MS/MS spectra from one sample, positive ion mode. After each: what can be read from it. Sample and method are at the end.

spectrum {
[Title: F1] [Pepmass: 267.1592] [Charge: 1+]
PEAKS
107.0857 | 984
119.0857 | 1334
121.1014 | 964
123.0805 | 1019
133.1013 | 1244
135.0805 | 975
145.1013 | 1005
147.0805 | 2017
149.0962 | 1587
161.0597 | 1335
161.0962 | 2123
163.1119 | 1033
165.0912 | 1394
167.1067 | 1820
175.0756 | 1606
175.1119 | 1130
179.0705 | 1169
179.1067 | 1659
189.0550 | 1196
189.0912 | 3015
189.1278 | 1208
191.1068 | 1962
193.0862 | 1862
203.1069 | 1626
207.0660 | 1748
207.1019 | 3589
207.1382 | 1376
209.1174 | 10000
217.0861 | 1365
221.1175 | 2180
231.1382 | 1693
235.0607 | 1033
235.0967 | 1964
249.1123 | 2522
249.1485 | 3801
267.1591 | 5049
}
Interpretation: Ion formula C15H23O4+; adduct and structure open. Confidence 0.99. Eluted at 774 s.
Assigned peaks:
- 107.0857 C8H11+
- 119.0857 C9H11+
- 121.1014 C9H13+
- 123.0805 C8H11O+
- 133.1013 C10H13+
- 135.0805 C9H11O+
- 145.1013 C11H13+
- 147.0805 C10H11O+
- 149.0962 C10H13O+
- 161.0962 C11H13O+
- 163.1119 C11H15O+
- 165.0912 C10H13O2+
- 167.1067 C10H15O2+
- 175.1119 C12H15O+
- 179.0705 C10H11O3+
- 179.1067 C11H15O2+
- 189.0912 C12H13O2+
- 189.1278 C13H17O+
- 191.1068 C12H15O2+
- 193.0862 C11H13O3+
- 203.1069 C13H15O2+
- 207.1019 C12H15O3+
- 207.1382 C13H19O2+
- 209.1174 C12H17O3+
- 221.1175 C13H17O3+
- 231.1382 C15H19O2+
- 249.1485 C15H21O3+
- 267.1591 C15H23O4+ (precursor)

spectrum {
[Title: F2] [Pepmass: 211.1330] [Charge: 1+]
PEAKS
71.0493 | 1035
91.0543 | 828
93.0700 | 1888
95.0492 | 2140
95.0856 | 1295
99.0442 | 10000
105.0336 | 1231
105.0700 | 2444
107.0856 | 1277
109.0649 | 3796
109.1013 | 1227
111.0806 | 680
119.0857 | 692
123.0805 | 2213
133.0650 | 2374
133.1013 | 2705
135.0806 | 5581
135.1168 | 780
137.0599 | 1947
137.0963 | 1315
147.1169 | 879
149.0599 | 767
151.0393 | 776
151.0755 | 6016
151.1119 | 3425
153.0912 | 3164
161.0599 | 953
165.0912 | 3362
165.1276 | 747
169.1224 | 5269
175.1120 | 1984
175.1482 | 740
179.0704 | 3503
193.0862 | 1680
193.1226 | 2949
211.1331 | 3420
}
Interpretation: Ion formula C12H19O3+; adduct and structure open. Confidence 1.00. Eluted at 804 s.
Assigned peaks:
- 71.0493 C4H7O+
- 91.0543 C7H7+
- 93.0700 C7H9+
- 95.0492 C6H7O+
- 95.0856 C7H11+
- 99.0442 C5H7O2+
- 105.0336 C7H5O+
- 105.0700 C8H9+
- 107.0856 C8H11+
- 109.0649 C7H9O+
- 109.1013 C8H13+
- 111.0806 C7H11O+
- 119.0857 C9H11+
- 123.0805 C8H11O+
- 133.0650 C9H9O+
- 133.1013 C10H13+
- 135.0806 C9H11O+
- 135.1168 C10H15+
- 137.0599 C8H9O2+
- 137.0963 C9H13O+
- 147.1169 C11H15+
- 149.0599 C9H9O2+
- 151.0755 C9H11O2+
- 151.1119 C10H15O+
- 153.0912 C9H13O2+
- 165.0912 C10H13O2+
- 165.1276 C11H17O+
- 169.1224 C10H17O2+
- 175.1120 C12H15O+
- 193.1226 C12H17O2+
- 211.1331 C12H19O3+ (precursor)

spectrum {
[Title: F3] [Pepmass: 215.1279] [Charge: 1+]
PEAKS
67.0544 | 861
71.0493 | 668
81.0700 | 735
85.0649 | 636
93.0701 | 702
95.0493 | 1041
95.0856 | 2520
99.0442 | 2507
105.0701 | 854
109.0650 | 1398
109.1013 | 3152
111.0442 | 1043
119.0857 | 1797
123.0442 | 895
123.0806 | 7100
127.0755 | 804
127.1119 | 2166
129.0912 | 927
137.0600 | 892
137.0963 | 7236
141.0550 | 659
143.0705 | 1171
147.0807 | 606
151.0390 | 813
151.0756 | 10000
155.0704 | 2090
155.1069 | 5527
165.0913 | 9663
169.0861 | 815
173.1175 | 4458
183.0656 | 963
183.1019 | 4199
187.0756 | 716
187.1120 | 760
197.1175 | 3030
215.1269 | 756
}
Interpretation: Ion formula C11H19O4+; adduct and structure open. Confidence 1.00. Eluted at 829 s.
Assigned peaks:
- 67.0544 C5H7+
- 71.0493 C4H7O+
- 81.0700 C6H9+
- 85.0649 C5H9O+
- 93.0701 C7H9+
- 95.0493 C6H7O+
- 95.0856 C7H11+
- 99.0442 C5H7O2+
- 105.0701 C8H9+
- 109.0650 C7H9O+
- 109.1013 C8H13+
- 111.0442 C6H7O2+
- 119.0857 C9H11+
- 123.0806 C8H11O+
- 127.0755 C7H11O2+
- 127.1119 C8H15O+
- 129.0912 C7H13O2+
- 137.0600 C8H9O2+
- 137.0963 C9H13O+
- 141.0550 C7H9O3+
- 143.0705 C7H11O3+
- 147.0807 C10H11O+
- 151.0756 C9H11O2+
- 155.0704 C8H11O3+
- 155.1069 C9H15O2+
- 165.0913 C10H13O2+
- 169.0861 C9H13O3+
- 173.1175 C9H17O3+
- 183.1019 C10H15O3+
- 197.1175 C11H17O3+
- 215.1269 C11H19O4+ (precursor)

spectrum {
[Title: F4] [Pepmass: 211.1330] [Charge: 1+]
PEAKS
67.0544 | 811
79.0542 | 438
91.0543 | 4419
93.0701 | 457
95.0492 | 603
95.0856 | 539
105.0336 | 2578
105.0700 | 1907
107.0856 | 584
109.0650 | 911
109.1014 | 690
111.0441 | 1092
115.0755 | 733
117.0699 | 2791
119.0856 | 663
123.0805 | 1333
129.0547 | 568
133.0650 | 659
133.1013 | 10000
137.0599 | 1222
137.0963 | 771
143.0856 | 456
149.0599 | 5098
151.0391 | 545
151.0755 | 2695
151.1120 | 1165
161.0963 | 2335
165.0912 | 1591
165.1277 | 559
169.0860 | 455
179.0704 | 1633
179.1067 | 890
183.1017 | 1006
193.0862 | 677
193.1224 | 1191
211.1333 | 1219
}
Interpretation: Ion formula C12H19O3+; adduct and structure open. Confidence 1.00. Eluted at 834 s.
Assigned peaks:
- 67.0544 C5H7+
- 79.0542 C6H7+
- 91.0543 C7H7+
- 93.0701 C7H9+
- 95.0492 C6H7O+
- 95.0856 C7H11+
- 105.0336 C7H5O+
- 105.0700 C8H9+
- 107.0856 C8H11+
- 109.0650 C7H9O+
- 109.1014 C8H13+
- 111.0441 C6H7O2+
- 115.0755 C6H11O2+
- 117.0699 C9H9+
- 119.0856 C9H11+
- 123.0805 C8H11O+
- 129.0547 C6H9O3+
- 133.0650 C9H9O+
- 133.1013 C10H13+
- 137.0599 C8H9O2+
- 137.0963 C9H13O+
- 143.0856 C11H11+
- 149.0599 C9H9O2+
- 151.0755 C9H11O2+
- 151.1120 C10H15O+
- 161.0963 C11H13O+
- 165.0912 C10H13O2+
- 165.1277 C11H17O+
- 169.0860 C9H13O3+
- 179.1067 C11H15O2+
- 183.1017 C10H15O3+
- 193.1224 C12H17O2+
- 211.1333 C12H19O3+ (precursor)

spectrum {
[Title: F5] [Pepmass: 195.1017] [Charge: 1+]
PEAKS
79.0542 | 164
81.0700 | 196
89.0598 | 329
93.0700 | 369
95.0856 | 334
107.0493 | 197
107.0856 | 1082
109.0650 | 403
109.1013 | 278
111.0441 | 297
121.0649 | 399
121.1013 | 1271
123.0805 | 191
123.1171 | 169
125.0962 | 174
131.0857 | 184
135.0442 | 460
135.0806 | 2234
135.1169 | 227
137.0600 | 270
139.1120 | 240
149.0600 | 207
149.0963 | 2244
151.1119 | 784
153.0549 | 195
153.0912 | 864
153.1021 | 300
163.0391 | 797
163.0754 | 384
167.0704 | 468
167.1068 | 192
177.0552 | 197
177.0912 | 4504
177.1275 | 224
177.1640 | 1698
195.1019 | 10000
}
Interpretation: Ion formula C11H15O3+; adduct and structure open. Confidence 1.00. Eluted at 765 s.
Assigned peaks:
- 81.0700 C6H9+
- 93.0700 C7H9+
- 95.0856 C7H11+
- 107.0493 C7H7O+
- 107.0856 C8H11+
- 109.0650 C7H9O+
- 109.1013 C8H13+
- 111.0441 C6H7O2+
- 121.0649 C8H9O+
- 121.1013 C9H13+
- 123.0805 C8H11O+
- 131.0857 C10H11+
- 135.0442 C8H7O2+
- 135.0806 C9H11O+
- 137.0600 C8H9O2+
- 139.1120 C9H15O+
- 149.0600 C9H9O2+
- 149.0963 C10H13O+
- 151.1119 C10H15O+
- 153.0549 C8H9O3+
- 153.0912 C9H13O2+
- 163.0754 C10H11O2+
- 167.0704 C9H11O3+
- 167.1068 C10H15O2+
- 177.0912 C11H13O2+
- 195.1019 C11H15O3+ (precursor)

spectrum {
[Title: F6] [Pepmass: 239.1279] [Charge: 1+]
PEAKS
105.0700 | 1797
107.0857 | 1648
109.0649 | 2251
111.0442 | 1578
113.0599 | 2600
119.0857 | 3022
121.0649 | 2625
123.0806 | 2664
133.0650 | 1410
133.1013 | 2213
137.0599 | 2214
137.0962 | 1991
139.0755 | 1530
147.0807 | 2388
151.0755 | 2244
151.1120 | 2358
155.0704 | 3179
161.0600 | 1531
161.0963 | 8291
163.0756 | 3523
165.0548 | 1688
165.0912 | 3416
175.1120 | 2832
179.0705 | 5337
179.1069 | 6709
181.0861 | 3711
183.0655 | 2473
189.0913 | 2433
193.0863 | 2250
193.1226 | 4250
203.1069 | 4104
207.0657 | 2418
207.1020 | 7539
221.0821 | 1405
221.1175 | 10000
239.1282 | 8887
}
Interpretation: Ion formula C13H19O4+; adduct and structure open. Confidence 1.00. Eluted at 779 s.
Assigned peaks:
- 105.0700 C8H9+
- 107.0857 C8H11+
- 109.0649 C7H9O+
- 111.0442 C6H7O2+
- 113.0599 C6H9O2+
- 119.0857 C9H11+
- 121.0649 C8H9O+
- 123.0806 C8H11O+
- 133.0650 C9H9O+
- 133.1013 C10H13+
- 137.0599 C8H9O2+
- 137.0962 C9H13O+
- 139.0755 C8H11O2+
- 147.0807 C10H11O+
- 151.0755 C9H11O2+
- 151.1120 C10H15O+
- 155.0704 C8H11O3+
- 161.0600 C10H9O2+
- 161.0963 C11H13O+
- 163.0756 C10H11O2+
- 165.0548 C9H9O3+
- 165.0912 C10H13O2+
- 175.1120 C12H15O+
- 179.0705 C10H11O3+
- 179.1069 C11H15O2+
- 181.0861 C10H13O3+
- 183.0655 C9H11O4+
- 189.0913 C12H13O2+
- 193.0863 C11H13O3+
- 193.1226 C12H17O2+
- 203.1069 C13H15O2+
- 207.1020 C12H15O3+
- 221.1175 C13H17O3+
- 239.1282 C13H19O4+ (precursor)

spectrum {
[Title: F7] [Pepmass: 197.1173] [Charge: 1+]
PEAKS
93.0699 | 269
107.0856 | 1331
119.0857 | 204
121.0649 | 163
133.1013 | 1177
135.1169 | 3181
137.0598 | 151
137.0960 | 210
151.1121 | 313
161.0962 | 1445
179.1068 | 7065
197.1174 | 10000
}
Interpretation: Putatively Loliolide (C11H16O3, [M+H]+): CC1(C)CC(O)CC2(C)OC(=O)C=C12. Eluted at 752 s.
Assigned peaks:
- 93.0699 C7H9+
- 107.0856 C8H11+
- 119.0857 C9H11+
- 121.0649 C8H9O+
- 133.1013 C10H13+
- 135.1169 C10H15+
- 137.0598 C8H9O2+
- 137.0960 C9H13O+
- 151.1121 C10H15O+
- 161.0962 C11H13O+
- 179.1068 C11H15O2+
- 197.1174 C11H17O3+ (precursor)

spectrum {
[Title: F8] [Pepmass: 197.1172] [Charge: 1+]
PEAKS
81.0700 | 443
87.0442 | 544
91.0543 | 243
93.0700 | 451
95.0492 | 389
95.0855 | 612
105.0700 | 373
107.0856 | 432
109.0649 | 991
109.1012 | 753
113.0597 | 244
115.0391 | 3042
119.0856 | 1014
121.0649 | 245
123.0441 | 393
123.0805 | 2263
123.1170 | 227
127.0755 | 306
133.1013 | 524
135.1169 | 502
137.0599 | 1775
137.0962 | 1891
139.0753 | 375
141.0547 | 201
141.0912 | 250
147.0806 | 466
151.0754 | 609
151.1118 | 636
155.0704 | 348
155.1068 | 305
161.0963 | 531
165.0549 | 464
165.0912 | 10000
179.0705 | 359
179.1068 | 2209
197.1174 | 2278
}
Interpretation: Level 3: related to the [M+H]+ ion of Methyl jasmonate, CCC=CCC1C(=O)CCC1CC(=O)OC, with -C2H4 (-28.0313 Da). So [M+H]+ of C11H16O3. The formula is firmer than the structure. Eluted at 794 s.
Assigned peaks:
- 81.0700 C6H9+
- 91.0543 C7H7+
- 93.0700 C7H9+
- 95.0492 C6H7O+
- 95.0855 C7H11+
- 105.0700 C8H9+
- 107.0856 C8H11+
- 109.0649 C7H9O+
- 109.1012 C8H13+
- 119.0856 C9H11+
- 121.0649 C8H9O+
- 123.0441 C7H7O2+
- 123.0805 C8H11O+
- 123.1170 C9H15+
- 133.1013 C10H13+
- 137.0599 C8H9O2+
- 137.0962 C9H13O+
- 141.0547 C7H9O3+
- 147.0806 C10H11O+
- 151.0754 C9H11O2+
- 151.1118 C10H15O+
- 161.0963 C11H13O+
- 165.0912 C10H13O2+
- 179.1068 C11H15O2+
- 197.1174 C11H17O3+ (precursor)

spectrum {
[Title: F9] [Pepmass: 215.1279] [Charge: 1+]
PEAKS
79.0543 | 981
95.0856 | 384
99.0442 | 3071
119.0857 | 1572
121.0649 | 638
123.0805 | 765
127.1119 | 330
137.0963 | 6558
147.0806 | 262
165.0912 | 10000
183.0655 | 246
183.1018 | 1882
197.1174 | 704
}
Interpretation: Ion formula C11H19O4+; adduct and structure open. Confidence 1.00. Eluted at 808 s.
Assigned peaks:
- 79.0543 C6H7+
- 99.0442 C5H7O2+
- 119.0857 C9H11+
- 121.0649 C8H9O+
- 123.0805 C8H11O+
- 137.0963 C9H13O+
- 165.0912 C10H13O2+
- 183.1018 C10H15O3+
- 197.1174 C11H17O3+

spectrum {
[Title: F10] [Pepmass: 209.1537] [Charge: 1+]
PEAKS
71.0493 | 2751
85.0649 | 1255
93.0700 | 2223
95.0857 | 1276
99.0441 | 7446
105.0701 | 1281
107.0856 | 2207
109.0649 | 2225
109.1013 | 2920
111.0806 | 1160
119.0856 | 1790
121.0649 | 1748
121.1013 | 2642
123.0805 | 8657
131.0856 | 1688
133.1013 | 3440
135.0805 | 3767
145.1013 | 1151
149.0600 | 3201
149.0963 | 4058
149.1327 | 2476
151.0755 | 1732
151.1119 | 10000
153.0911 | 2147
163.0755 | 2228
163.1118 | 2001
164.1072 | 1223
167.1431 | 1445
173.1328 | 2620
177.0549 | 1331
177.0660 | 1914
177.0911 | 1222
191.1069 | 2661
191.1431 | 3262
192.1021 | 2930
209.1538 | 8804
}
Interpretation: Ion formula C13H21O2+; adduct and structure open. Confidence 1.00. Eluted at 754 s.
Assigned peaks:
- 71.0493 C4H7O+
- 85.0649 C5H9O+
- 93.0700 C7H9+
- 95.0857 C7H11+
- 99.0441 C5H7O2+
- 105.0701 C8H9+
- 107.0856 C8H11+
- 109.0649 C7H9O+
- 109.1013 C8H13+
- 111.0806 C7H11O+
- 119.0856 C9H11+
- 121.0649 C8H9O+
- 121.1013 C9H13+
- 123.0805 C8H11O+
- 131.0856 C10H11+
- 133.1013 C10H13+
- 135.0805 C9H11O+
- 145.1013 C11H13+
- 149.0963 C10H13O+
- 149.1327 C11H17+
- 151.0755 C9H11O2+
- 151.1119 C10H15O+
- 153.0911 C9H13O2+
- 163.1118 C11H15O+
- 167.1431 C11H19O+
- 173.1328 C13H17+
- 191.1431 C13H19O+
- 209.1538 C13H21O2+ (precursor)

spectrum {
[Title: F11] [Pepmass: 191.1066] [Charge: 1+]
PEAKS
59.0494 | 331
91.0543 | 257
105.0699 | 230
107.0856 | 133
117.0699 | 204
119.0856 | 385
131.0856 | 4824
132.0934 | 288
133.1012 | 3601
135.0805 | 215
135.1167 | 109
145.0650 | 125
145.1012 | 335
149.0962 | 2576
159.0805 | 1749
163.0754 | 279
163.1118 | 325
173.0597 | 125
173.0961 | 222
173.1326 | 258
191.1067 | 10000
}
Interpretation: Ion formula C12H15O2+; adduct and structure open. Confidence 1.00. Eluted at 872 s.
Assigned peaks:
- 59.0494 C3H7O+
- 91.0543 C7H7+
- 105.0699 C8H9+
- 117.0699 C9H9+
- 119.0856 C9H11+
- 131.0856 C10H11+
- 133.1012 C10H13+
- 135.0805 C9H11O+
- 145.1012 C11H13+
- 149.0962 C10H13O+
- 159.0805 C11H11O+
- 163.0754 C10H11O2+
- 163.1118 C11H15O+
- 173.0961 C12H13O+
- 191.1067 C12H15O2+ (precursor)

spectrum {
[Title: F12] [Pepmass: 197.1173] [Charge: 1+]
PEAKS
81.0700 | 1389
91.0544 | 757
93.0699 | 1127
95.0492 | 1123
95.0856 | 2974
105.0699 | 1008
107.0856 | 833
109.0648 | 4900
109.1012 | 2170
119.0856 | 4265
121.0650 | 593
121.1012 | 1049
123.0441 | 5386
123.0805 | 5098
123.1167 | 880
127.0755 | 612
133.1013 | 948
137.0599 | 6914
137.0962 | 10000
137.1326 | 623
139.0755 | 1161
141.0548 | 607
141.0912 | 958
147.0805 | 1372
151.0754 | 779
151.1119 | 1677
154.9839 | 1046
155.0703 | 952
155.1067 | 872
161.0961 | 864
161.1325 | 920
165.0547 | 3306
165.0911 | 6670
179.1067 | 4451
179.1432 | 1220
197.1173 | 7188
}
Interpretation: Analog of Methyl jasmonate (CCC=CCC1C(=O)CCC1CC(=O)OC); mass difference -28.0313, -C2H4. Formula C11H16O3, [M+H]+. The link is tentative. Eluted at 860 s.
Assigned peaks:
- 81.0700 C6H9+
- 91.0544 C7H7+
- 93.0699 C7H9+
- 95.0492 C6H7O+
- 95.0856 C7H11+
- 105.0699 C8H9+
- 107.0856 C8H11+
- 109.0648 C7H9O+
- 109.1012 C8H13+
- 119.0856 C9H11+
- 121.0650 C8H9O+
- 121.1012 C9H13+
- 123.0441 C7H7O2+
- 123.0805 C8H11O+
- 123.1167 C9H15+
- 133.1013 C10H13+
- 137.0599 C8H9O2+
- 137.0962 C9H13O+
- 141.0548 C7H9O3+
- 147.0805 C10H11O+
- 151.0754 C9H11O2+
- 151.1119 C10H15O+
- 161.0961 C11H13O+
- 165.0911 C10H13O2+
- 179.1067 C11H15O2+
- 197.1173 C11H17O3+ (precursor)

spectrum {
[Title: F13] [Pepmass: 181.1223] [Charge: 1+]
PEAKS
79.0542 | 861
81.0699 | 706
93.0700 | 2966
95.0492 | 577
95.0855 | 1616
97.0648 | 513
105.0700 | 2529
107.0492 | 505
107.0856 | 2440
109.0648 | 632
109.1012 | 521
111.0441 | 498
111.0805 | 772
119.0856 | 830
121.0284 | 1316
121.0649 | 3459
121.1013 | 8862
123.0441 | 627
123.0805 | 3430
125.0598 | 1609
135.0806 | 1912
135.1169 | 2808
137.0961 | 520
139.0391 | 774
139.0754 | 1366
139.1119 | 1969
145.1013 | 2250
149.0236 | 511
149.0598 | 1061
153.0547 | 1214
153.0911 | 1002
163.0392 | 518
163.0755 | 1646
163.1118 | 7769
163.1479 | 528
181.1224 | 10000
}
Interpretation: Ion formula C11H17O2+; adduct and structure open. Confidence 1.00. Eluted at 807 s.
Assigned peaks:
- 79.0542 C6H7+
- 81.0699 C6H9+
- 93.0700 C7H9+
- 95.0492 C6H7O+
- 95.0855 C7H11+
- 97.0648 C6H9O+
- 105.0700 C8H9+
- 107.0492 C7H7O+
- 107.0856 C8H11+
- 109.0648 C7H9O+
- 109.1012 C8H13+
- 111.0441 C6H7O2+
- 111.0805 C7H11O+
- 119.0856 C9H11+
- 121.0649 C8H9O+
- 121.1013 C9H13+
- 123.0441 C7H7O2+
- 123.0805 C8H11O+
- 125.0598 C7H9O2+
- 135.0806 C9H11O+
- 135.1169 C10H15+
- 137.0961 C9H13O+
- 139.0754 C8H11O2+
- 139.1119 C9H15O+
- 145.1013 C11H13+
- 153.0911 C9H13O2+
- 163.1118 C11H15O+
- 181.1224 C11H17O2+ (precursor)

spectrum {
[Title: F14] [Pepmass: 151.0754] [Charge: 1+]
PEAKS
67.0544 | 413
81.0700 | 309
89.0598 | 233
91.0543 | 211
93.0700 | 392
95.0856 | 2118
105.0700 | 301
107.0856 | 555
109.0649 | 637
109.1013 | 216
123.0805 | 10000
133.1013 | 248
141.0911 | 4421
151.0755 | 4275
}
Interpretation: Ion formula C9H11O2+; adduct and structure open. Confidence 1.00. Eluted at 784 s.
Assigned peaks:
- 67.0544 C5H7+
- 95.0856 C7H11+
- 107.0856 C8H11+
- 109.0649 C7H9O+
- 123.0805 C8H11O+
- 151.0755 C9H11O2+ (precursor)

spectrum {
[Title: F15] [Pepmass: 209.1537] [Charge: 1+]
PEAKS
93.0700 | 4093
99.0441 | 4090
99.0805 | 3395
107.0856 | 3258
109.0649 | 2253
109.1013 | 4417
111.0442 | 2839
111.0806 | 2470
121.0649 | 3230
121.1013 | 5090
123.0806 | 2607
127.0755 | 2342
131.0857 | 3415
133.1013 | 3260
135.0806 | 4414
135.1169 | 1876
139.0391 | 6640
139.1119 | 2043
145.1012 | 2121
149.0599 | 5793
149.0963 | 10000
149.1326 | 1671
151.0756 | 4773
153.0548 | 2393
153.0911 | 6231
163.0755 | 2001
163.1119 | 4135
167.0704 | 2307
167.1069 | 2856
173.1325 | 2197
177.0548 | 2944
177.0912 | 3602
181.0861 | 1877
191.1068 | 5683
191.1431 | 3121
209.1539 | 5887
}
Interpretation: Ion formula C13H21O2+; adduct and structure open. Confidence 1.00. Eluted at 853 s.
Assigned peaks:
- 93.0700 C7H9+
- 99.0441 C5H7O2+
- 99.0805 C6H11O+
- 107.0856 C8H11+
- 109.0649 C7H9O+
- 109.1013 C8H13+
- 111.0442 C6H7O2+
- 111.0806 C7H11O+
- 121.0649 C8H9O+
- 121.1013 C9H13+
- 123.0806 C8H11O+
- 127.0755 C7H11O2+
- 131.0857 C10H11+
- 133.1013 C10H13+
- 135.0806 C9H11O+
- 135.1169 C10H15+
- 139.1119 C9H15O+
- 145.1012 C11H13+
- 149.0963 C10H13O+
- 149.1326 C11H17+
- 151.0756 C9H11O2+
- 153.0911 C9H13O2+
- 163.1119 C11H15O+
- 167.1069 C10H15O2+
- 173.1325 C13H17+
- 191.1431 C13H19O+
- 209.1539 C13H21O2+ (precursor)

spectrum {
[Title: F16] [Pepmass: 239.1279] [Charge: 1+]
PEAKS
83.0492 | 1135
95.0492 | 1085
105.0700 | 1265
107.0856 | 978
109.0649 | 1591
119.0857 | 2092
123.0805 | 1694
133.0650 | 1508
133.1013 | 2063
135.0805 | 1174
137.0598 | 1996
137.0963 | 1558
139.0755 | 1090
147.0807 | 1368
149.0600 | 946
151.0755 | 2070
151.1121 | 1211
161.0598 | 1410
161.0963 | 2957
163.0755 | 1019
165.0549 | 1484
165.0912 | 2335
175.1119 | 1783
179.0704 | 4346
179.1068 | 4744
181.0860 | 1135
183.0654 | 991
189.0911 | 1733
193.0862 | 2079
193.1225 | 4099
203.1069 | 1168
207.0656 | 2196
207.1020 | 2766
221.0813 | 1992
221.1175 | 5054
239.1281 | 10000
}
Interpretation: Ion formula C13H19O4+; adduct and structure open. Confidence 1.00. Eluted at 800 s.
Assigned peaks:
- 83.0492 C5H7O+
- 95.0492 C6H7O+
- 105.0700 C8H9+
- 107.0856 C8H11+
- 109.0649 C7H9O+
- 119.0857 C9H11+
- 123.0805 C8H11O+
- 133.0650 C9H9O+
- 133.1013 C10H13+
- 135.0805 C9H11O+
- 137.0598 C8H9O2+
- 137.0963 C9H13O+
- 139.0755 C8H11O2+
- 147.0807 C10H11O+
- 149.0600 C9H9O2+
- 151.0755 C9H11O2+
- 151.1121 C10H15O+
- 161.0598 C10H9O2+
- 161.0963 C11H13O+
- 163.0755 C10H11O2+
- 165.0549 C9H9O3+
- 165.0912 C10H13O2+
- 175.1119 C12H15O+
- 179.0704 C10H11O3+
- 179.1068 C11H15O2+
- 181.0860 C10H13O3+
- 183.0654 C9H11O4+
- 189.0911 C12H13O2+
- 193.0862 C11H13O3+
- 193.1225 C12H17O2+
- 203.1069 C13H15O2+
- 207.1020 C12H15O3+
- 221.1175 C13H17O3+
- 239.1281 C13H19O4+ (precursor)

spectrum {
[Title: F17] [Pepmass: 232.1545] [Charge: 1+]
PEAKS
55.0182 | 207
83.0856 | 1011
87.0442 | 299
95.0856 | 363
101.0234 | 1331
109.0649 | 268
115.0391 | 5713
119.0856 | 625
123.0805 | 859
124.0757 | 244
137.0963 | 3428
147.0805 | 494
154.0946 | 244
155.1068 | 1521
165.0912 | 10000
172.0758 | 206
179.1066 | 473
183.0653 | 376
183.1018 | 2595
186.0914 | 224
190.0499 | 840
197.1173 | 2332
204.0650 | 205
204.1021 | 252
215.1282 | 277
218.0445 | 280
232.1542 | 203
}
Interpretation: Ion formula C11H22NO4+; adduct and structure open. Confidence 1.00. Eluted at 794 s.
Assigned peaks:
- 83.0856 C6H11+
- 101.0234 C4H5O3+
- 115.0391 C5H7O3+
- 119.0856 C9H11+
- 123.0805 C8H11O+
- 137.0963 C9H13O+
- 147.0805 C10H11O+
- 155.1068 C9H15O2+
- 165.0912 C10H13O2+
- 179.1066 C11H15O2+
- 183.1018 C10H15O3+
- 197.1173 C11H17O3+
- 232.1542 C11H22NO4+ (precursor)

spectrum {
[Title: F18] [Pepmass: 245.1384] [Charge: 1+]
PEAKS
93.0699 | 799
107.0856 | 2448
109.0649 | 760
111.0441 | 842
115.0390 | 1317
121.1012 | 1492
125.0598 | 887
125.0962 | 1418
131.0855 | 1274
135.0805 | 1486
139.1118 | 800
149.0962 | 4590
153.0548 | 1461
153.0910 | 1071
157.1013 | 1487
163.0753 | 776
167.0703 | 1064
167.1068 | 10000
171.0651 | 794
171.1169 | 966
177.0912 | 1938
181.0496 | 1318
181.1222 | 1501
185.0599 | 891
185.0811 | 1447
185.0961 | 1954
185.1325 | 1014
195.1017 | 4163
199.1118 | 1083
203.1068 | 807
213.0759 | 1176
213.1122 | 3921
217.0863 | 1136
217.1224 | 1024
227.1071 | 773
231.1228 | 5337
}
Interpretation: Likely formula C12H20O5 ([M+H]+, ion C12H21O5+). Confidence 0.92. Eluted at 863 s.
Assigned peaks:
- 93.0699 C7H9+
- 107.0856 C8H11+
- 109.0649 C7H9O+
- 111.0441 C6H7O2+
- 115.0390 C5H7O3+
- 121.1012 C9H13+
- 125.0598 C7H9O2+
- 125.0962 C8H13O+
- 131.0855 C10H11+
- 135.0805 C9H11O+
- 139.1118 C9H15O+
- 149.0962 C10H13O+
- 153.0910 C9H13O2+
- 163.0753 C10H11O2+
- 167.0703 C9H11O3+
- 167.1068 C10H15O2+
- 171.0651 C8H11O4+
- 177.0912 C11H13O2+
- 181.1222 C11H17O2+
- 185.0811 C9H13O4+
- 195.1017 C11H15O3+
- 213.1122 C11H17O4+
- 231.1228 C11H19O5+

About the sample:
Source given for the study: environmental samples
Study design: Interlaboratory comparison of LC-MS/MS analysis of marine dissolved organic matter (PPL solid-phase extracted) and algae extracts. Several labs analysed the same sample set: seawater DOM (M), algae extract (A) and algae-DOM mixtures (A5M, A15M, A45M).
Extract: PPL solid-phase extraction
Material: algae extract 45% in marine DOM
Method: laboratory 24
Data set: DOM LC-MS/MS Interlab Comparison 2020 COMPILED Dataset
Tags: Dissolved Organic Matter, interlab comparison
